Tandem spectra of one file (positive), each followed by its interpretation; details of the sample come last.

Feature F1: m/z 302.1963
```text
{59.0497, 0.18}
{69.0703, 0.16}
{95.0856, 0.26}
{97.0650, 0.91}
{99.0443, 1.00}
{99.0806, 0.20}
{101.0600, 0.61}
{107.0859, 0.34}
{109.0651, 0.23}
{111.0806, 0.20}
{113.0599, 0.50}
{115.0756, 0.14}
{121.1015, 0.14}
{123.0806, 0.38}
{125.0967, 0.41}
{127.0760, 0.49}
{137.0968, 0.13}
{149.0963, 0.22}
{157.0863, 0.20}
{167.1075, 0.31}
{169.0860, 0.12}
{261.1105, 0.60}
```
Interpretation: Ion C15H28NO5+, likely [M+NH4]+ of C15H24O5; structure open. Eluted at 4.1 min.
Fragment ions: 59.0497 C3H7O+ | 69.0703 C5H9+ | 95.0856 C7H11+ | 97.0650 C6H9O+ | 99.0443 C5H7O2+ | 99.0806 C6H11O+ | 101.0600 C5H9O2+ | 107.0859 C8H11+ | 109.0651 C7H9O+ | 111.0806 C7H11O+ | 113.0599 C6H9O2+ | 115.0756 C6H11O2+ | 121.1015 C9H13+ | 123.0806 C8H11O+ | 125.0967 C8H13O+ | 127.0760 C7H11O2+ | 137.0968 C9H13O+ | 149.0963 C10H13O+ | 157.0863 C8H13O3+ | 167.1075 C10H15O2+ | 169.0860 C9H13O3+

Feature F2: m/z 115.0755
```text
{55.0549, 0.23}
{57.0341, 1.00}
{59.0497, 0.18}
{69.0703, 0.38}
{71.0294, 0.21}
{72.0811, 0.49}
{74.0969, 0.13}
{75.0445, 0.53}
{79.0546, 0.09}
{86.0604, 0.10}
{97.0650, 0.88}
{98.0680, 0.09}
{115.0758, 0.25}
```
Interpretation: Ion C6H11O2+, likely [M+H]+ of C6H10O2; structure open. Eluted at 4.1 min.
Fragment ions: 55.0549 C4H7+ | 57.0341 C3H5O+ | 59.0497 C3H7O+ | 69.0703 C5H9+ | 75.0445 C3H7O2+ | 79.0546 C6H7+ | 97.0650 C6H9O+ | 115.0758 C6H11O2+ (precursor)
Structure candidates for C6H10O2 [M+H]+, most likely first: Hexane-2,5-dione, CC(=O)CCC(C)=O, p=19% | 4-hydroxyhex-4-en-2-one, CC=C(O)CC(C)=O, p=8% | 1-prop-1-en-2-yloxypropan-2-one, C=C(C)OCC(C)=O, p=4% | other, p=69%

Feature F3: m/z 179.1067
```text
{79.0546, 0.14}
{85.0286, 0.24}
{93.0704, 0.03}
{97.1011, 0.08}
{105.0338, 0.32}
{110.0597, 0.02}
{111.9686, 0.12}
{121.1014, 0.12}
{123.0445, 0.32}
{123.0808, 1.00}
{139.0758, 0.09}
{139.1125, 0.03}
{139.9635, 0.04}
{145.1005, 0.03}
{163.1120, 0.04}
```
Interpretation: The ion is C11H15O2+. Eluted at 4.0 min.
Fragment ions: 79.0546 C6H7+ | 85.0286 C4H5O2+ | 97.1011 C7H13+ | 105.0338 C7H5O+ | 121.1014 C9H13+ | 123.0445 C7H7O2+ | 123.0808 C8H11O+ | 139.0758 C8H11O2+
Structure candidates for C11H14O2 [M+H]+, most likely first: tert-Butyl benzoate, CC(C)(C)OC(=O)c1ccccc1, p=7% | prop-2-ynyl 5,5-dimethylcyclopentene-1-carboxylate, C#CCOC(=O)C1=CCCC1(C)C, p=4% | other, p=89%

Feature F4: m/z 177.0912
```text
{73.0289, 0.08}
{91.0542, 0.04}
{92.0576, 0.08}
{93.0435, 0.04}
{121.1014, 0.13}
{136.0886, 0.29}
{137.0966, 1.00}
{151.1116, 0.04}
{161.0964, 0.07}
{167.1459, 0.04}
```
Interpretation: Best ion formula, uncertain: C11H13O2+. Eluted at 4.0 min.
Fragment ions: 73.0289 C3H5O2+ | 91.0542 C7H7+ | 121.1014 C9H13+ | 136.0886 C9H12O+•

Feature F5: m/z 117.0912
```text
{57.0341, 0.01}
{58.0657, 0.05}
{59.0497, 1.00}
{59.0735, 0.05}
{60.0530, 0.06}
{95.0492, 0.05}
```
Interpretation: The ion is C6H13O2+. Eluted at 4.0 min.
Fragment ions: 59.0497 C3H7O+

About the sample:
Species: Homo sapiens
MS platform: Q Exactive
Preparation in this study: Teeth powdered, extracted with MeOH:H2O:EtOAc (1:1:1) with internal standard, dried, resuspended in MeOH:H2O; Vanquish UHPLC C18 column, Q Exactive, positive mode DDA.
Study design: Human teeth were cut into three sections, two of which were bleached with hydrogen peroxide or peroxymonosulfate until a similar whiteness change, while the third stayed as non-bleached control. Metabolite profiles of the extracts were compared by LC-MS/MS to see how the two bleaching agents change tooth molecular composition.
Treatment: hydrogen peroxide bleaching
Method: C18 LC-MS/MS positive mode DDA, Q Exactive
Material: tooth crown (enamel and dentin)
Data set: phase 3 300 human teeth samples
Accession: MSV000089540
